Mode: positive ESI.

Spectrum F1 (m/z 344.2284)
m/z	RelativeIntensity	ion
89.060	1000	C4H9O2+ (*CCOCCO)
133.086	710	C6H13O3+ (*CCOCCOCCO)
177.112	177	C8H17O4+ (*CCOCCOCCOCCO)
239.149	32
283.175	33
327.201	351	C14H31O8+ (loss of NH3)
Annotation: Best structure, with high confidence: heptaethylene glycol, OCCOCCOCCOCCOCCOCCOCCO (C14H30O8, [M+NH4]+). Likely class: Organooxygen compounds. Estimated probability 0.96. Retention 3.2 min.
Candidates for C14H30O8 [M+NH4]+, with the chance of each: heptaethylene glycol, OCCOCCOCCOCCOCCOCCOCCO 0.96 | other 0.04

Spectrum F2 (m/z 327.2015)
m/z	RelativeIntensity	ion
89.060	1000	C4H9O2+
133.086	594	C6H13O3+
177.112	112	C8H17O4+
327.202	99	C14H31O8+ precursor
Annotation: Ion formula C14H31O8+; adduct and structure open. Estimated probability 1.00. Retention 3.2 min.

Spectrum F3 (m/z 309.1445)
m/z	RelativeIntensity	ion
121.065	224	C8H9O+
138.091	129	C8H12NO+
204.102	135	C12H14NO2+
231.113	1000	C13H15N2O2+ (loss of C2H6O3)
241.098	100	C14H13N2O2+ (loss of CH8O3)
259.108	286	C14H15N2O3+ (loss of CH6O2)
277.119	911	C14H17N2O4+ (loss of CH4O)
277.154	107
291.134	212	C15H19N2O4+ (loss of H2O)
309.145	940	C15H21N2O5+ precursor
Annotation: Ion C15H21N2O5+, likely [M+H]+ of C15H20N2O5; structure open. Estimated probability 0.83. Retention 3.3 min.

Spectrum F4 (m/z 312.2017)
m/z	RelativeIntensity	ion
89.060	152	C4H9O2+
117.055	1000	C5H9O3+
133.086	216	C6H13O3+
161.081	97	C7H13O4+
207.123	45	C9H19O5+
267.144	625	C11H23O7+ (loss of C2H7N)
294.101	31
294.139	32
294.205	32
Annotation: Ion C13H30NO7+, likely [M+NH4]+ of C13H26O7; structure open. Estimated probability 0.92. Retention 3.3 min.
Candidates for C13H26O7 [M+NH4]+, with the chance of each: CCOCCOCCOCCOCCOCC(=O)OC 0.08 | CCOC(=O)CCOCCOCCOCCOCCO 0.07 | other 0.85

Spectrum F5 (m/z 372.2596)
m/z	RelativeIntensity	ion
89.060	1000	C4H9O2+
133.086	943	C6H13O3+
177.112	266	C8H17O4+
221.139	46
239.149	62	C10H23O6+
283.175	59	C12H27O7+ (loss of C4H11NO)
327.202	785	C14H31O8+ (loss of C2H7N)
372.260	88	C16H38NO8+ precursor
Annotation: Ion C16H38NO8+, likely [M+NH4]+ of C16H34O8; structure open. Estimated probability 0.96. Retention 3.2 min.
Candidates for C16H34O8 [M+NH4]+, with the chance of each: CCOCCOCCOCCOCCOCCOCCOCCO 0.20 | other 0.80

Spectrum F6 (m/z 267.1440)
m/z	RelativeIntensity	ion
87.044	32
89.060	195	C4H9O2+
117.055	1000	C5H9O3+
133.086	123	C6H13O3+
161.081	32
Annotation: Ion C11H23O7+, likely [M+H]+ of C11H22O7; structure open. Estimated probability 1.00. Retention 3.3 min.
Candidates for C11H22O7 [M+H]+, with the chance of each: COC(=O)COCCOCCOCCOCCO 0.37 | other 0.63

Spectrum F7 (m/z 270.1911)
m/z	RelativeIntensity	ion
89.060	658	C4H9O2+
103.075	1000	C5H11O2+ (*CCOCCOC)
133.086	458	C6H13O3+
147.102	297	C7H15O3+ (*CCOCCOCCOC)
152.071	39
165.112	31
177.112	83	C8H17O4+ (loss of C3H11NO2)
209.139	38
253.165	725	C11H25O6+ (loss of NH3)
Annotation: Best structure, with high confidence: 2,5,8,11,14-Pentaoxahexadecan-16-ol, COCCOCCOCCOCCOCCO (C11H24O6, [M+NH4]+). Estimated probability 0.95. Retention 3.2 min.
Candidates for C11H24O6 [M+NH4]+, with the chance of each: 2,5,8,11,14-Pentaoxahexadecan-16-ol, COCCOCCOCCOCCOCCO 0.95 | other 0.05

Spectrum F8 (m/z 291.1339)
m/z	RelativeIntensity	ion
100.076	122	C5H10NO+
187.087	136	C11H11N2O+
188.071	110	C11H10NO2+
231.113	616	C13H15N2O2+ (loss of C2H4O2)
245.093	311	C13H13N2O3+ (loss of C2H6O)
259.108	511	C14H15N2O3+ (loss of CH4O)
273.087	159
273.123	189	C15H17N2O3+ (loss of H2O)
274.108	93	C15H16NO4+ (loss of NH3)
291.134	1000	C15H19N2O4+ precursor
Annotation: Ion C15H19N2O4+, likely [M+H]+ of C15H18N2O4; structure open. Estimated probability 0.88. Retention 3.2 min.

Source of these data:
Source given for the study: environmental samples
MS platform: Q Exactive
Preparation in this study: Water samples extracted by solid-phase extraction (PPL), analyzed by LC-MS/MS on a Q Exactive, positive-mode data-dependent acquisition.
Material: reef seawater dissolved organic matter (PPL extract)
Extract: solid-phase extraction (PPL)
Setting: coral reef, Moorea
Dataset: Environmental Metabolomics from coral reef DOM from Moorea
